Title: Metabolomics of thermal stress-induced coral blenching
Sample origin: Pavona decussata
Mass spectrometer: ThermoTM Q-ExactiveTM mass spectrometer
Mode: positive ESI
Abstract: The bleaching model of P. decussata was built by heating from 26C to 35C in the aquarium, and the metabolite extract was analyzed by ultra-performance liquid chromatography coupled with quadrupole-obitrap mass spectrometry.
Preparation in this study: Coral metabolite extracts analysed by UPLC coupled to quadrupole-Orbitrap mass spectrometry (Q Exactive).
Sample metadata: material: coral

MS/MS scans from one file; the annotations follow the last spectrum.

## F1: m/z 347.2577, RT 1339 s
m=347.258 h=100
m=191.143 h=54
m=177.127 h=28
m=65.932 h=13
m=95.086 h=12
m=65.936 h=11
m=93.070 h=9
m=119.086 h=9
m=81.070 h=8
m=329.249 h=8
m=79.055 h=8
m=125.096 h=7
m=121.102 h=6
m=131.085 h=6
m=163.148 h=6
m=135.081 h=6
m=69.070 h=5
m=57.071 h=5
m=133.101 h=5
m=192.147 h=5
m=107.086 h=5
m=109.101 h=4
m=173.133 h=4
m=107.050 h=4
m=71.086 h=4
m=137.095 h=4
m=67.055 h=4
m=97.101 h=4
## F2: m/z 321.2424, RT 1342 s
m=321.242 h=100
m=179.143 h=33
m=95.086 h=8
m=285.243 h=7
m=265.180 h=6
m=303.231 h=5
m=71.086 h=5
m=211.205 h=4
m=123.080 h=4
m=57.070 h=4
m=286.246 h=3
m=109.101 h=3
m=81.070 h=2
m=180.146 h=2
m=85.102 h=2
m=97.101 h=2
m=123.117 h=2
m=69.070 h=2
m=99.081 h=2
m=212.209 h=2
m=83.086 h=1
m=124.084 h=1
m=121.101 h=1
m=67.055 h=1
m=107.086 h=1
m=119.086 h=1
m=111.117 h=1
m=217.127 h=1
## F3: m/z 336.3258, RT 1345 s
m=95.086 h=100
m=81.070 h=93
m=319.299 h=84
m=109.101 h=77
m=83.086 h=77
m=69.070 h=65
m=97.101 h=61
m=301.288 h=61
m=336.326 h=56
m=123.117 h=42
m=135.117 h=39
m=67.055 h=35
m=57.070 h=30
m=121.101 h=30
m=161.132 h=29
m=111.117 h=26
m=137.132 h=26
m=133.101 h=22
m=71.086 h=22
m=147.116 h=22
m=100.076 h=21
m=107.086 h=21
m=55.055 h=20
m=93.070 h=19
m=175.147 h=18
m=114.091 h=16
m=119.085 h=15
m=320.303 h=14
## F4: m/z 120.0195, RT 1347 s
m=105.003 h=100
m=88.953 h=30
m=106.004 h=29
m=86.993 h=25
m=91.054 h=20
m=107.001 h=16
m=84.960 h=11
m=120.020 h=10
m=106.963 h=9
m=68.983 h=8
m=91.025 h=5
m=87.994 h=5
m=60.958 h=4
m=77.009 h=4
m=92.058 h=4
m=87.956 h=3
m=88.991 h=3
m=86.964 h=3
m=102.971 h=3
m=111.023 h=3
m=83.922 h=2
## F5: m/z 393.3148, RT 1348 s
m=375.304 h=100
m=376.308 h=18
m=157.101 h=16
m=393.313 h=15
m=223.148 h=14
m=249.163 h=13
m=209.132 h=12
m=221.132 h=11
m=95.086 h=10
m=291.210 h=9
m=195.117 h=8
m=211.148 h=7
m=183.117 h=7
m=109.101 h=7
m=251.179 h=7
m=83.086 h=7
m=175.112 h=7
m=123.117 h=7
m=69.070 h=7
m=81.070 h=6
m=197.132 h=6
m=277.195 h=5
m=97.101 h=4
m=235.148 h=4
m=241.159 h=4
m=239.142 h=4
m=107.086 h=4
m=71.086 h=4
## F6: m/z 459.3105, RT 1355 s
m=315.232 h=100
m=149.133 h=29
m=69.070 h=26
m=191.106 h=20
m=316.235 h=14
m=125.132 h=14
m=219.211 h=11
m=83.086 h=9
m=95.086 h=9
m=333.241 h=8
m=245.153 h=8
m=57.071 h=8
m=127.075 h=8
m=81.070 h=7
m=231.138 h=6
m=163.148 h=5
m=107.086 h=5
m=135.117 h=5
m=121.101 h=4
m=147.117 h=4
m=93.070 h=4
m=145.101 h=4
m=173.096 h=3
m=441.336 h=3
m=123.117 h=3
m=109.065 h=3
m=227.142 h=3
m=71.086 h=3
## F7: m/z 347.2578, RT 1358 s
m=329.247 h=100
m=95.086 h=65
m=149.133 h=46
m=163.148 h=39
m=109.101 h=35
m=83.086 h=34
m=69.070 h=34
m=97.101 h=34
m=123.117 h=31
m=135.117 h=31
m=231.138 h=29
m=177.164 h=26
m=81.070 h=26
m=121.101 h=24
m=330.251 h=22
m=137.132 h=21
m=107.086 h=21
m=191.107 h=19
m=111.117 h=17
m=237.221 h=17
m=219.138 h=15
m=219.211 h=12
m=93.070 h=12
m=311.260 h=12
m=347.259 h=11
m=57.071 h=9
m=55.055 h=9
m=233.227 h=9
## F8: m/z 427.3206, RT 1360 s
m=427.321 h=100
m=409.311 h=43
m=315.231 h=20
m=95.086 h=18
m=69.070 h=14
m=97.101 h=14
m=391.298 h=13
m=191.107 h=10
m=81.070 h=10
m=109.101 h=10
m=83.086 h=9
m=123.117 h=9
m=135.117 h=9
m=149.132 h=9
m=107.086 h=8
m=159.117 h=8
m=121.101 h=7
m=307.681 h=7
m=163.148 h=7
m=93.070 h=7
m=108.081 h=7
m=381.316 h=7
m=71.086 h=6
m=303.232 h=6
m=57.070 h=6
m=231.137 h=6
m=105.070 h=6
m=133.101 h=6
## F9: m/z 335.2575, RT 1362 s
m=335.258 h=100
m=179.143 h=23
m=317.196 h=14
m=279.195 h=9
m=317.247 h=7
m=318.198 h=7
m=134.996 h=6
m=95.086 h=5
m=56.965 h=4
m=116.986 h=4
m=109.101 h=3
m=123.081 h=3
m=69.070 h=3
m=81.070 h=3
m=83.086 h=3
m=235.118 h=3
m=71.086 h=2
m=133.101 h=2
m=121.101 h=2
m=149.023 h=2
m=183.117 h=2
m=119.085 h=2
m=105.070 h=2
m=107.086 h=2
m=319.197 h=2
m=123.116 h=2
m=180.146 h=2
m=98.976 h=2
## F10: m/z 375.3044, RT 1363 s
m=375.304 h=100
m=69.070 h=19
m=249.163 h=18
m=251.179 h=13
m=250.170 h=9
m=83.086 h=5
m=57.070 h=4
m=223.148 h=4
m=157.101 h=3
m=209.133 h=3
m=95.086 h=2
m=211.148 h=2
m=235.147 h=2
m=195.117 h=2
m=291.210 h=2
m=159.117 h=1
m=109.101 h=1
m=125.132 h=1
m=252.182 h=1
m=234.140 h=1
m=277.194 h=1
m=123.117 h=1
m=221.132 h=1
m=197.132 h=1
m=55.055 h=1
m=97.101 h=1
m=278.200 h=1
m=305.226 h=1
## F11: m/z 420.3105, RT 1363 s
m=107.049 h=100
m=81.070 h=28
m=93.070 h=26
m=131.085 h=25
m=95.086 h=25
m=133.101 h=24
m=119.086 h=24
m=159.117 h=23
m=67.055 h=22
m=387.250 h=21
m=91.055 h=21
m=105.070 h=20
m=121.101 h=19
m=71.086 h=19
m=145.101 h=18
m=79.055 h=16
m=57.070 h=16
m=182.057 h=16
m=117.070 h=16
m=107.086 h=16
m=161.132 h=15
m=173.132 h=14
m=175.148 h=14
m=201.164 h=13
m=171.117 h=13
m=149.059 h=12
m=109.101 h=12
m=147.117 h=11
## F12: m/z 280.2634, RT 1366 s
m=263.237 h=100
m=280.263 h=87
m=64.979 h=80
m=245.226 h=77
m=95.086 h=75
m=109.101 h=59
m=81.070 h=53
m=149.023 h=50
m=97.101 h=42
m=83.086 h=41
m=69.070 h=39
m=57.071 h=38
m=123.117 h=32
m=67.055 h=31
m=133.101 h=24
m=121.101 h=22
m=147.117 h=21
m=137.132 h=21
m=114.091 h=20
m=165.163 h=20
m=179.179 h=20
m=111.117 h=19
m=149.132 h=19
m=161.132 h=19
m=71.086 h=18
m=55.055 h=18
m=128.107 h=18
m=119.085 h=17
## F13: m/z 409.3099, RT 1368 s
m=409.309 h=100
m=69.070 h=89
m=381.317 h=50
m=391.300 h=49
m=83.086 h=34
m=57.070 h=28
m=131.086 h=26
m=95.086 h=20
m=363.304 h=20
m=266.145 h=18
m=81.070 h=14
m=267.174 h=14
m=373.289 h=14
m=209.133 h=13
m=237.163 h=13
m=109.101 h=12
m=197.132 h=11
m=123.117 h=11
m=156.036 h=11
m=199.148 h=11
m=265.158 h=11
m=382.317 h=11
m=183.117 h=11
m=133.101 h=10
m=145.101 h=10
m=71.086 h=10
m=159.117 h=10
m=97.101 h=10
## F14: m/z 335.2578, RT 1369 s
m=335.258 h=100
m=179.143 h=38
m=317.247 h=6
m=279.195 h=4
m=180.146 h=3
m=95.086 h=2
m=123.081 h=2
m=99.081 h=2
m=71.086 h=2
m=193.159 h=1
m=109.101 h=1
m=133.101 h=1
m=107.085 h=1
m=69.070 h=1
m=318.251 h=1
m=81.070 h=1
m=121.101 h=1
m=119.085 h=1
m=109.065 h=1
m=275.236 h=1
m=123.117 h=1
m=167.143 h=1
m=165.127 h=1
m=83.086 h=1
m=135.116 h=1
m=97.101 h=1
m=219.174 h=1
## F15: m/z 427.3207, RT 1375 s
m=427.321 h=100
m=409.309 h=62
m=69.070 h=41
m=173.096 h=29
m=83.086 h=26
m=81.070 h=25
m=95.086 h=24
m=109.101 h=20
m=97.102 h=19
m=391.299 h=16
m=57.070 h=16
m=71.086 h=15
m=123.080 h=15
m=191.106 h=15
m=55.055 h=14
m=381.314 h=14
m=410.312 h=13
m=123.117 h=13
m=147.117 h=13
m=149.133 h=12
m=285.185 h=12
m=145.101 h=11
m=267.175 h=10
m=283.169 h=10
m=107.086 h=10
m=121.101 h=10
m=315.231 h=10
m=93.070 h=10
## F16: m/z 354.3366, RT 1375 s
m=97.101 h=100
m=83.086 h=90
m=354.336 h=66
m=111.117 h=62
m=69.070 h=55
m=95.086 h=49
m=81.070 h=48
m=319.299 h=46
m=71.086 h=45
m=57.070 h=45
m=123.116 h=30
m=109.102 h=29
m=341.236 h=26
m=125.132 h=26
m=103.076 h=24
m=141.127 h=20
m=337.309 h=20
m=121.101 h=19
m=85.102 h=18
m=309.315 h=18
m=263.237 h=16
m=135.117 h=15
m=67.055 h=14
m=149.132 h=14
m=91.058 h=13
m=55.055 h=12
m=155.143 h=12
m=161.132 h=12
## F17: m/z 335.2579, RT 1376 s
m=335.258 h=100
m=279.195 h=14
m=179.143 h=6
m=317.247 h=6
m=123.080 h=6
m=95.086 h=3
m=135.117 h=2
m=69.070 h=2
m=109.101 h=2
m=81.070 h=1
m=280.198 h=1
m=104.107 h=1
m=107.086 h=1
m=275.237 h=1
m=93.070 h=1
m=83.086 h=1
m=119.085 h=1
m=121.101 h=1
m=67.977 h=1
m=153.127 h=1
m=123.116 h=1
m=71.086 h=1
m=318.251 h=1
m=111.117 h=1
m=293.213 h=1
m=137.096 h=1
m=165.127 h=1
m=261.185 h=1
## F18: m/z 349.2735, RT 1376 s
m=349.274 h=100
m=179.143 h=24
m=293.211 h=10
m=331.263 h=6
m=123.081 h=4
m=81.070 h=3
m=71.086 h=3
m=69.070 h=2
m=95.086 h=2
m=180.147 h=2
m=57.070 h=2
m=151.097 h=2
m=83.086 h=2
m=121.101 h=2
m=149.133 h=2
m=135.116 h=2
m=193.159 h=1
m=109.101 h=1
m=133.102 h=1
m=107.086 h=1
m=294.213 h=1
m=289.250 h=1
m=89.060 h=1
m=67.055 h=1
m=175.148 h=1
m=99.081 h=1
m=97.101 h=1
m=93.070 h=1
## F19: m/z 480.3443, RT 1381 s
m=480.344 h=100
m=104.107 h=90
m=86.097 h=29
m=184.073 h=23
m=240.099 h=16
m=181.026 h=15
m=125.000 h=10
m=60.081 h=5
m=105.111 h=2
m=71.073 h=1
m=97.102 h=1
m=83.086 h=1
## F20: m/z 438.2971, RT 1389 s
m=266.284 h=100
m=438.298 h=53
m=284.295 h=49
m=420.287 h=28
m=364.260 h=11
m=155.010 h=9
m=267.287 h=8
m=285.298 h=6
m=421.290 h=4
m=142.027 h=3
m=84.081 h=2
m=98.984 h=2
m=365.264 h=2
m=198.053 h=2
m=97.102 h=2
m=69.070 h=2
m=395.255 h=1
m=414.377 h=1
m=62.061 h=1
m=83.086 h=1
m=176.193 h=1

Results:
F1 (347.2577): Ion formula C22H35O3+; adduct and structure open. (p = 1.00).
Peak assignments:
- 57.071 C4H9+
- 67.055 C5H7+
- 69.070 C5H9+
- 71.086 C5H11+
- 79.055 C6H7+
- 81.070 C6H9+
- 93.070 C7H9+
- 95.086 C7H11+
- 97.101 C7H13+
- 107.050 C7H7O+
- 107.086 C8H11+
- 109.101 C8H13+
- 119.086 C9H11+
- 121.102 C9H13+
- 125.096 C8H13O+
- 131.085 C10H11+
- 133.101 C10H13+
- 135.081 C9H11O+
- 137.095 C9H13O+
- 163.148 C12H19+ (C10H16O3 lost)
- 173.133 C13H17+ (C9H18O3 lost)
- 177.127 C12H17O+ (C10H18O2 lost)
- 191.143 C13H19O+ (C9H16O2 lost)
- 329.249 C22H33O2+ (H2O lost)
- 347.258 C22H35O3+ (precursor)
F2 (321.2424): Ion formula C20H33O3+; adduct and structure open. (p = 1.00).
Peak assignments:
- 57.070 C4H9+
- 69.070 C5H9+
- 71.086 C5H11+
- 81.070 C6H9+
- 83.086 C6H11+
- 85.102 C6H13+
- 95.086 C7H11+
- 97.101 C7H13+
- 99.081 C6H11O+
- 109.101 C8H13+
- 123.080 C8H11O+ (C12H22O2 lost)
- 123.117 C9H15+ (C11H18O3 lost)
- 179.143 C12H19O+ (C8H14O2 lost)
- 211.205 C14H27O+ (C6H6O2 lost)
- 265.180 C16H25O3+ (C4H8 lost)
- 321.242 C20H33O3+ (precursor)
F3 (336.3258): Likely formula C22H41NO ([M+H]+, ion C22H42NO+). (p = 0.93).
Peak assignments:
- 55.055 C4H7+
- 57.070 C4H9+
- 67.055 C5H7+
- 69.070 C5H9+
- 71.086 C5H11+
- 81.070 C6H9+
- 83.086 C6H11+
- 93.070 C7H9+
- 95.086 C7H11+
- 97.101 C7H13+
- 100.076 C5H10NO+
- 107.086 C8H11+
- 109.101 C8H13+
- 111.117 C8H15+
- 114.091 C6H12NO+
- 119.085 C9H11+
- 121.101 C9H13+
- 123.117 C9H15+
- 133.101 C10H13+
- 135.117 C10H15+
- 137.132 C10H17+ (C12H25NO lost)
- 147.116 C11H15+ (C11H27NO lost)
- 161.132 C12H17+ (C10H25NO lost)
- 175.147 C13H19+ (C9H23NO lost)
- 301.288 C22H37+ (H2O + NH3 lost)
- 319.299 C22H39O+ (NH3 lost)
- 336.326 C22H42NO+ (precursor)
F4 (120.0195): Unassigned.
F5 (393.3148): Tentative composition C28H41O+. (p = 0.78).
Peak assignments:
- 69.070 C5H9+
- 81.070 C6H9+
- 83.086 C6H11+
- 95.086 C7H11+
- 97.101 C7H13+
- 109.101 C8H13+
- 123.117 C9H15+
- 157.101 C12H13+
- 175.112 C12H15O+
- 183.117 C14H15+
- 195.117 C15H15+ (C13H26O lost)
- 197.132 C15H17+ (C13H24O lost)
- 209.132 C16H17+ (C12H24O lost)
- 211.148 C16H19+ (C12H22O lost)
- 221.132 C17H17+ (C11H24O lost)
- 223.148 C17H19+ (C11H22O lost)
- 235.148 C18H19+ (C10H22O lost)
- 249.163 C19H21+ (C9H20O lost)
- 251.179 C19H23+ (C9H18O lost)
- 277.195 C21H25+ (C7H16O lost)
- 291.210 C22H27+ (C6H14O lost)
- 375.304 C28H39+ (H2O lost)
- 393.313 C28H41O+ (precursor)
F6 (459.3105): Ion formula C28H43O5+; adduct and structure open. Likely class: Prenol lipids. (p = 0.98).
Peak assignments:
- 57.071 C4H9+
- 69.070 C5H9+
- 81.070 C6H9+
- 83.086 C6H11+
- 95.086 C7H11+
- 107.086 C8H11+
- 121.101 C9H13+
- 125.132 C9H17+
- 127.075 C7H11O2+
- 135.117 C10H15+
- 147.117 C11H15+
- 149.133 C11H17+
- 163.148 C12H19+
- 191.106 C12H15O2+
- 219.211 C16H27+
- 231.138 C15H19O2+
- 245.153 C16H21O2+
- 315.232 C21H31O2+ (C7H12O3 lost)
F7 (347.2578): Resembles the [M+H-H2O]+ spectrum of FA 20:3 (m/z 289.2526); the precursor differs by +C2H2O2. (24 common, 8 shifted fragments) That gives C22H35O3+. The link is tentative.
Peak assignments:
- 55.055 C4H7+
- 57.071 C4H9+
- 69.070 C5H9+
- 81.070 C6H9+
- 83.086 C6H11+
- 93.070 C7H9+
- 95.086 C7H11+
- 97.101 C7H13+
- 107.086 C8H11+
- 109.101 C8H13+
- 121.101 C9H13+
- 123.117 C9H15+
- 135.117 C10H15+
- 137.132 C10H17+
- 149.133 C11H17+ (C11H18O3 lost)
- 163.148 C12H19+ (C10H16O3 lost)
- 177.164 C13H21+ (C9H14O3 lost)
- 191.107 C12H15O2+ (C10H20O lost)
- 219.138 C14H19O2+ (C8H16O lost)
- 231.138 C15H19O2+ (C7H16O lost)
- 329.247 C22H33O2+ (H2O lost)
- 347.259 C22H35O3+ (precursor)
F8 (427.3206): Ion formula C28H43O3+; adduct and structure open.
Peak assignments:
- 57.070 C4H9+
- 69.070 C5H9+
- 71.086 C5H11+
- 81.070 C6H9+
- 83.086 C6H11+
- 93.070 C7H9+
- 95.086 C7H11+
- 97.101 C7H13+
- 105.070 C8H9+
- 107.086 C8H11+
- 109.101 C8H13+
- 121.101 C9H13+
- 123.117 C9H15+
- 133.101 C10H13+
- 135.117 C10H15+
- 149.132 C11H17+
- 159.117 C12H15+
- 163.148 C12H19+
- 191.107 C12H15O2+
- 231.137 C15H19O2+ (C13H24O lost)
- 303.232 C20H31O2+ (C8H12O lost)
- 381.316 C27H41O+ (CH2O2 lost)
- 409.311 C28H41O2+ (H2O lost)
- 427.321 C28H43O3+ (precursor)
F9 (335.2575): Ion formula C21H35O3+; adduct and structure open. (p = 0.94).
Peak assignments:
- 69.070 C5H9+
- 71.086 C5H11+
- 81.070 C6H9+
- 83.086 C6H11+
- 95.086 C7H11+
- 105.070 C8H9+
- 107.086 C8H11+
- 109.101 C8H13+
- 119.085 C9H11+
- 121.101 C9H13+
- 123.081 C8H11O+
- 123.116 C9H15+
- 133.101 C10H13+
- 179.143 C12H19O+ (C9H16O2 lost)
- 183.117 C14H15+ (C7H20O3 lost)
- 279.195 C17H27O3+ (C4H8 lost)
- 317.247 C21H33O2+ (H2O lost)
- 335.258 C21H35O3+ (precursor)
F10 (375.3044): Ion formula C28H39+; adduct and structure open.
Peak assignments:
- 55.055 C4H7+
- 57.070 C4H9+
- 69.070 C5H9+
- 83.086 C6H11+
- 95.086 C7H11+
- 97.101 C7H13+
- 109.101 C8H13+
- 123.117 C9H15+
- 125.132 C9H17+
- 157.101 C12H13+
- 159.117 C12H15+
- 195.117 C15H15+ (C13H24 lost)
- 197.132 C15H17+ (C13H22 lost)
- 209.133 C16H17+ (C12H22 lost)
- 211.148 C16H19+ (C12H20 lost)
- 221.132 C17H17+ (C11H22 lost)
- 223.148 C17H19+ (C11H20 lost)
- 249.163 C19H21+ (C9H18 lost)
- 291.210 C22H27+ (C6H12 lost)
- 375.304 C28H39+ (precursor)
F11 (420.3105): Ion formula C25H42NO4+; adduct and structure open.
Peak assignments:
- 57.070 C4H9+
- 67.055 C5H7+
- 71.086 C5H11+
- 79.055 C6H7+
- 81.070 C6H9+
- 91.055 C7H7+
- 93.070 C7H9+
- 95.086 C7H11+
- 105.070 C8H9+
- 107.049 C7H7O+
- 107.086 C8H11+
- 109.101 C8H13+
- 117.070 C9H9+
- 119.086 C9H11+
- 121.101 C9H13+
- 131.085 C10H11+
- 133.101 C10H13+
- 145.101 C11H13+
- 147.117 C11H15+
- 149.059 C9H9O2+
- 159.117 C12H15+
- 171.117 C13H15+
- 173.132 C13H17+
- 175.148 C13H19+
- 182.057 C9H10O4+•
- 201.164 C15H21+
F12 (280.2634): Ion formula C18H34NO+; adduct and structure open. (p = 1.00).
Peak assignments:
- 55.055 C4H7+
- 57.071 C4H9+
- 67.055 C5H7+
- 69.070 C5H9+
- 71.086 C5H11+
- 81.070 C6H9+ (C12H25NO lost)
- 83.086 C6H11+ (C12H23NO lost)
- 95.086 C7H11+ (C11H23NO lost)
- 97.101 C7H13+ (C11H21NO lost)
- 109.101 C8H13+ (C10H21NO lost)
- 111.117 C8H15+ (C10H19NO lost)
- 114.091 C6H12NO+ (C12H22 lost)
- 119.085 C9H11+ (C9H23NO lost)
- 121.101 C9H13+ (C9H21NO lost)
- 123.117 C9H15+ (C9H19NO lost)
- 128.107 C7H14NO+ (C11H20 lost)
- 133.101 C10H13+ (C8H21NO lost)
- 137.132 C10H17+ (C8H17NO lost)
- 147.117 C11H15+ (C7H19NO lost)
- 149.132 C11H17+ (C7H17NO lost)
- 165.163 C12H21+ (C6H13NO lost)
- 179.179 C13H23+ (C5H11NO lost)
- 245.226 C18H29+ (H2O + NH3 lost)
- 263.237 C18H31O+ (NH3 lost)
- 280.263 C18H34NO+ (precursor)
F13 (409.3099): Ion formula C28H41O2+; adduct and structure open.
Peak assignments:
- 57.070 C4H9+
- 69.070 C5H9+
- 71.086 C5H11+
- 81.070 C6H9+
- 83.086 C6H11+
- 95.086 C7H11+
- 97.101 C7H13+
- 109.101 C8H13+
- 123.117 C9H15+
- 131.086 C10H11+
- 133.101 C10H13+
- 145.101 C11H13+
- 159.117 C12H15+
- 183.117 C14H15+
- 197.132 C15H17+
- 199.148 C15H19+
- 209.133 C16H17+
- 237.163 C18H21+ (C10H20O2 lost)
- 363.304 C27H39+ (CH2O2 lost)
- 373.289 C28H37+ (2 H2O lost)
- 381.317 C27H41O+ (CO lost)
- 391.300 C28H39O+ (H2O lost)
- 409.309 C28H41O2+ (precursor)
F14 (335.2578): Ion formula C21H35O3+; adduct and structure open.
Peak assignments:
- 71.086 C5H11+
- 95.086 C7H11+
- 99.081 C6H11O+
- 123.081 C8H11O+
- 179.143 C12H19O+ (C9H16O2 lost)
- 279.195 C17H27O3+ (C4H8 lost)
- 317.247 C21H33O2+ (H2O lost)
- 335.258 C21H35O3+ (precursor)
F15 (427.3207): Likely formula C28H42O3 ([M+H]+, ion C28H43O3+). Likely class: Steroids and steroid derivatives.
Chance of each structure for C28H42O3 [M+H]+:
- 5,8-Epidioxyergosta-6,9(11),22-trien-3-ol, CC(C)C(C)C=CC(C)C1CCC2C34C=CC5(CC(O)CCC5(C)C3=CCC12C)OO4, p=0.07
- CC(C)C(C)C=CC(C)C1CCC2C3C(=O)C4OC45CC(O)CCC5(C)C3=CCC12C, p=0.06
- something else, p=0.87
Peak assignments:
- 55.055 C4H7+
- 57.070 C4H9+
- 69.070 C5H9+
- 71.086 C5H11+
- 81.070 C6H9+
- 83.086 C6H11+
- 93.070 C7H9+
- 95.086 C7H11+
- 97.102 C7H13+
- 107.086 C8H11+
- 109.101 C8H13+
- 121.101 C9H13+
- 123.080 C8H11O+
- 123.117 C9H15+
- 145.101 C11H13+
- 147.117 C11H15+
- 149.133 C11H17+
- 173.096 C12H13O+
- 191.106 C12H15O2+
- 267.175 C19H23O+ (C9H20O2 lost)
- 285.185 C19H25O2+ (C9H18O lost)
- 391.299 C28H39O+ (2 H2O lost)
- 409.309 C28H41O2+ (H2O lost)
- 427.321 C28H43O3+ (precursor)
F16 (354.3366): Level 3: related to FA 22:1 amide, with +O (+15.9949 Da). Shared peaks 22, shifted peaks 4. Formula C22H43NO2, [M+H]+. The link is tentative.
Peak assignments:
- 55.055 C4H7+
- 57.070 C4H9+
- 67.055 C5H7+
- 69.070 C5H9+
- 71.086 C5H11+
- 81.070 C6H9+
- 83.086 C6H11+
- 85.102 C6H13+
- 95.086 C7H11+
- 97.101 C7H13+
- 109.102 C8H13+
- 111.117 C8H15+
- 121.101 C9H13+
- 123.116 C9H15+
- 125.132 C9H17+
- 135.117 C10H15+
- 141.127 C9H17O+
- 149.132 C11H17+
- 354.336 C22H44NO2+ (precursor)
F17 (335.2579): Ion formula C21H35O3+; adduct and structure open.
Peak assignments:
- 69.070 C5H9+
- 71.086 C5H11+
- 81.070 C6H9+
- 83.086 C6H11+
- 93.070 C7H9+
- 95.086 C7H11+
- 107.086 C8H11+
- 109.101 C8H13+
- 111.117 C8H15+
- 119.085 C9H11+
- 121.101 C9H13+
- 123.080 C8H11O+
- 123.116 C9H15+
- 135.117 C10H15+
- 137.096 C9H13O+ (C12H22O2 lost)
- 153.127 C10H17O+ (C11H18O2 lost)
- 165.127 C11H17O+ (C10H18O2 lost)
- 179.143 C12H19O+ (C9H16O2 lost)
- 261.185 C17H25O2+ (C4H10O lost)
- 275.237 C19H31O+ (C2H4O2 lost)
- 279.195 C17H27O3+ (C4H8 lost)
- 317.247 C21H33O2+ (H2O lost)
- 335.258 C21H35O3+ (precursor)
F18 (349.2735): Ion formula C22H37O3+; adduct and structure open. (p = 0.99).
Peak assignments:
- 57.070 C4H9+
- 67.055 C5H7+
- 69.070 C5H9+
- 71.086 C5H11+
- 81.070 C6H9+
- 83.086 C6H11+
- 95.086 C7H11+
- 99.081 C6H11O+
- 107.086 C8H11+
- 109.101 C8H13+
- 121.101 C9H13+
- 123.081 C8H11O+
- 133.102 C10H13+
- 135.116 C10H15+
- 149.133 C11H17+
- 175.148 C13H19+ (C9H18O3 lost)
- 179.143 C12H19O+ (C10H18O2 lost)
- 193.159 C13H21O+ (C9H16O2 lost)
- 293.211 C18H29O3+ (C4H8 lost)
- 331.263 C22H35O2+ (H2O lost)
- 349.274 C22H37O3+ (precursor)
F19 (480.3443): Ion formula C24H51NO6P+; adduct and structure open. Likely class: Glycerophospholipids.
Peak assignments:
- 60.081 C3H10N+
- 86.097 C5H12N+
- 104.107 C5H14NO+
- 125.000 C2H6O4P+
- 181.026 C5H10O5P+
- 184.073 C5H15NO4P+
- 240.099 C8H19NO5P+
- 480.344 C24H51NO6P+ (precursor)
F20 (438.2971): C21H44NO6P, seen as [M+H]+: LPE O-16:1. Class: ether lysophosphatidylethanolamine.
Peak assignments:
- 83.086 C6H11+
- 84.081 C5H10N+
- 97.102 C7H13+
- 98.984 H4O4P+
- 142.027 C2H9NO4P+
- 155.010 C3H8O5P+
- 198.053 C5H13NO5P+
- 266.284 C18H36N+ (C3H9O6P lost)
- 284.295 C18H38NO+ (C3H7O5P lost)
- 420.287 C21H43NO5P+ (H2O lost)
- 438.298 C21H45NO6P+ (precursor)
